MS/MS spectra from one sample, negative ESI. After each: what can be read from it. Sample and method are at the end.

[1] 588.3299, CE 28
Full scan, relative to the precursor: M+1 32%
(588.3300,8%) = C29H51NO9P- precursor
(529.3167,8%)
(528.3101,76%) = C27H47NO7P-
(304.2376,7%)
(303.2337,100%) = C20H31O2-
(300.9561,3%)
(259.2431,9%) = C19H31-
(242.0805,6%) = C7H17NO6P-
(224.0691,3%)
(205.1962,2%)
(168.0433,2%)
(152.9957,2%)
(112.9859,2%)
(78.9587,3%)
(61.9882,2%)
(59.0140,3%)
What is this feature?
Lipid: LPC 20:4 (C28H50NO7P, [M+HCOO]-). The chain is known only by its carbons and double bonds. RT 245 s.

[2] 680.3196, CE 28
(366.7768,11%)
(300.9888,26%)
(300.9462,43%)
(244.8035,10%)
(158.9759,12%)
(115.9212,12%)
(112.9860,100%) = C2H2NaO4-
(68.9949,20%) = CH2NaO2-
(61.9882,48%)
Best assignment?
Composition C32H52NNaO11P-; not identified further. This ion alone may not settle the call. RT 244 s.

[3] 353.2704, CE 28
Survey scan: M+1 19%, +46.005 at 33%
(353.2704,100%) = C21H37O4- precursor
(335.2605,10%) = C21H35O3-
(325.2750,2%) = C20H37O3-
(311.2597,9%) = C19H35O3-
(309.2810,10%) = C20H37O2-
(309.2471,1%)
(307.2662,2%)
(300.9670,1%)
(297.2431,3%) = C18H33O3-
(293.2473,1%)
(291.2687,6%) = C20H35O-
(281.2484,2%) = C18H33O2-
(281.2121,3%) = C17H29O3-
(237.2214,2%)
(214.8892,3%)
(87.0086,1%) = C3H3O3-
(83.0503,1%) = C5H7O-
(73.0286,2%) = C3H5O2-
(59.0142,3%) = C2H3O2-
(57.0348,2%) = C3H5O-
Best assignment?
Composition C21H37O4-; not identified further. RT 245 s.

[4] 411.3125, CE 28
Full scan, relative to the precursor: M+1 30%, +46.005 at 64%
(411.3120,100%) = C24H43O5- precursor
(393.3022,13%) = C24H41O4-
(363.2461,4%)
(351.2936,6%)
(349.3122,12%) = C23H41O2-
(323.2994,5%)
(307.2659,4%) = C20H35O2-
(304.7019,4%)
(300.9711,5%)
(255.1977,6%) = C15H27O3-
(101.9376,3%)
(92.1091,4%)
(87.0088,4%) = C3H3O3-
(73.0290,4%) = C3H5O2-
(59.0140,8%) = C2H3O2-
(57.0349,7%) = C3H5O-
Annotation?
Composition C24H43O5-; not identified further. RT 245 s.

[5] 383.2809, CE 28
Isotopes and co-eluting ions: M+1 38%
(383.2787,100%) = C22H39O5- precursor
(365.2699,48%) = C22H37O4-
(347.2599,72%) = C22H35O3-
(339.2918,9%) = C21H39O3-
(338.9893,5%)
(321.2787,11%)
(300.9745,10%)
(260.1452,5%)
(220.9140,5%)
(213.0999,18%)
(139.1132,5%) = C9H15O-
(113.0610,5%) = C6H9O2-
(87.0092,11%) = C3H3O3-
(59.0142,10%) = C2H3O2-
(57.0348,7%) = C3H5O-
Which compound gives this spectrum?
Composition C22H39O5-; not identified further. RT 246 s.

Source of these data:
Species: Mus musculus
Acquired on: Thermo Q Exactive HF hybrid Orbitrap
Preparation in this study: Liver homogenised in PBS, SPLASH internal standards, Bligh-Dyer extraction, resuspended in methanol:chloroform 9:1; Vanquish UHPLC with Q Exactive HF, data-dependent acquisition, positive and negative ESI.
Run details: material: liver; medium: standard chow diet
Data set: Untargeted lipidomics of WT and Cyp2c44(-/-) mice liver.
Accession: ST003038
